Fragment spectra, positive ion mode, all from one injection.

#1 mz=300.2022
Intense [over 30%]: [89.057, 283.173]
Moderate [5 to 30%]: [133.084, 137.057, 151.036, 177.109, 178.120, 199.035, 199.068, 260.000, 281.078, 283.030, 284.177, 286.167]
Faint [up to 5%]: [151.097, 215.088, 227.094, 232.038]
Ion formula C12H30NO7+; adduct and structure open. This ion alone may not settle the call. (p = 0.90). Retention time: 132 s.

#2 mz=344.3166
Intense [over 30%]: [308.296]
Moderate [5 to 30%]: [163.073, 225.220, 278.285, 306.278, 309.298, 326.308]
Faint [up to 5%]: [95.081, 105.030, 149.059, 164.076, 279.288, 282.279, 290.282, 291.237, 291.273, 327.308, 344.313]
Likely formula C20H41NO3 ([M+H]+, ion C20H42NO3+). (p = 0.97). Retention time: 254 s.

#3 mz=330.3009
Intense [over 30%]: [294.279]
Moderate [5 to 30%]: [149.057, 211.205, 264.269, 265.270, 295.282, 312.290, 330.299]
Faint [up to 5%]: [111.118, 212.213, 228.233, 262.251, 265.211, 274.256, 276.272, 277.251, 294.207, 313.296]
Likely formula C19H39NO3 ([M+H]+, ion C19H40NO3+). (p = 0.93). Retention time: 242 s.

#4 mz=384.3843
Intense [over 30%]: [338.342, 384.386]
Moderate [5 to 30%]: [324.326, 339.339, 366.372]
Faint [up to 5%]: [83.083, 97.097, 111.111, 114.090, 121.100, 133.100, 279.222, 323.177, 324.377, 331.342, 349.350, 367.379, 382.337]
Ion formula C24H50NO2+; adduct and structure open. (p = 0.95). Retention time: 383 s.

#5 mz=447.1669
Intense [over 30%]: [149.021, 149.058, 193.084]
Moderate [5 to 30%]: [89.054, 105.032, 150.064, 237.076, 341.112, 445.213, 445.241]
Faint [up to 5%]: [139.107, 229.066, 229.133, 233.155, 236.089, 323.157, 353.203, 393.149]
Likely formula C23H26O9 ([M+H]+, ion C23H27O9+). Likely class: Benzene and substituted derivatives. (p = 0.91). Retention time: 220 s.
Candidates for C23H26O9 [M+H]+, with the chance of each: O=C(OCCOCCOC(=O)c1ccccc1C(=O)OCCOCCO)c1ccccc1 (in silico) (22%) | none of these (78%)

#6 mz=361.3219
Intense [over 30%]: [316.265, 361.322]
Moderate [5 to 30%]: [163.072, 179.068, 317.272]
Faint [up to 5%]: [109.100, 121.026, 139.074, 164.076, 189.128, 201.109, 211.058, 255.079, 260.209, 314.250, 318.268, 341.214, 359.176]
Ion formula C23H41N2O+; adduct and structure open. (p = 0.98). Retention time: 243 s.

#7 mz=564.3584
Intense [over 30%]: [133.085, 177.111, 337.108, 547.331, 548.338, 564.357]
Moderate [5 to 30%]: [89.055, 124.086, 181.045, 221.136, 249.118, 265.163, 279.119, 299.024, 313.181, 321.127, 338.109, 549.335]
Ion formula C24H54NO13+; adduct and structure open. (p = 1.00). Retention time: 157 s.

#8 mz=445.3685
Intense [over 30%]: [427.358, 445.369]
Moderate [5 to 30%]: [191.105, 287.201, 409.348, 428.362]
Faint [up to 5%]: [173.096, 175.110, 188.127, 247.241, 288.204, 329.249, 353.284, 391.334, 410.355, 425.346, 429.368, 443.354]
Likely formula C29H48O3 ([M+H]+, ion C29H49O3+). (p = 0.98). Retention time: 327 s.

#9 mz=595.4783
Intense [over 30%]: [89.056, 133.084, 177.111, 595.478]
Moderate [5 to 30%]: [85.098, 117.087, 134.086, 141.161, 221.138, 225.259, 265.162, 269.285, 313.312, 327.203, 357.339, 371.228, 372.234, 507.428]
Likely formula C32H66O9 ([M+H]+, ion C32H67O9+). (p = 0.96). Retention time: 340 s.
Candidates for C32H66O9 [M+H]+, with the chance of each: CCCCCCCCCCCCCCCCOCCOCCOCCOCCOCCOCCOCCOCCO (45%) | none of these (55%)

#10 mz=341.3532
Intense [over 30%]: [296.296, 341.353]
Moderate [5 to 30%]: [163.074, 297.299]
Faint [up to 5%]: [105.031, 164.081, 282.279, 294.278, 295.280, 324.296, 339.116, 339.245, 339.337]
Likely formula C21H44N2O ([M+H]+, ion C21H45N2O+). Likely class: Fatty Acyls. (p = 0.96). Retention time: 271 s.
Candidates for C21H44N2O [M+H]+, with the chance of each: N-[3-(dimethylamino)propyl]hexadecanamide, CCCCCCCCCCCCCCCC(=O)NCCCN(C)C (45%) | N-[2-(dimethylamino)ethyl]heptadecanamide, CCCCCCCCCCCCCCCCC(=O)NCCN(C)C (5%) | none of these (50%)

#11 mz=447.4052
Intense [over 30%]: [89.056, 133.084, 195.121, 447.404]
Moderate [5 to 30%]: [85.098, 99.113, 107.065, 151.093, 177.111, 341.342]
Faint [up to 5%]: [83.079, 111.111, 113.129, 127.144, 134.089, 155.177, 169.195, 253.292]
Likely formula C26H54O5 ([M+H]+, ion C26H55O5+). (p = 0.96). Retention time: 367 s.
Candidates for C26H54O5 [M+H]+, with the chance of each: 2-[2-[2-(2-octadecoxyethoxy)ethoxy]ethoxy]ethanol, CCCCCCCCCCCCCCCCCCOCCOCCOCCOCCO (49%) | none of these (51%)

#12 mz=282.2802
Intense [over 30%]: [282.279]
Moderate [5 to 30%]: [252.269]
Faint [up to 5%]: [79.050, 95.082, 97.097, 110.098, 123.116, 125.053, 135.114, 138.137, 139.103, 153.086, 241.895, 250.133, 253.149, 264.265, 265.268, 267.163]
Ion formula C18H36NO+; adduct and structure open. (p = 0.92). Retention time: 259 s.

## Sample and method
Source: Homo sapiens
Mass spectrometer: maXis
Material: skin
Clinical group: healthy
Title: DrugMetabolism
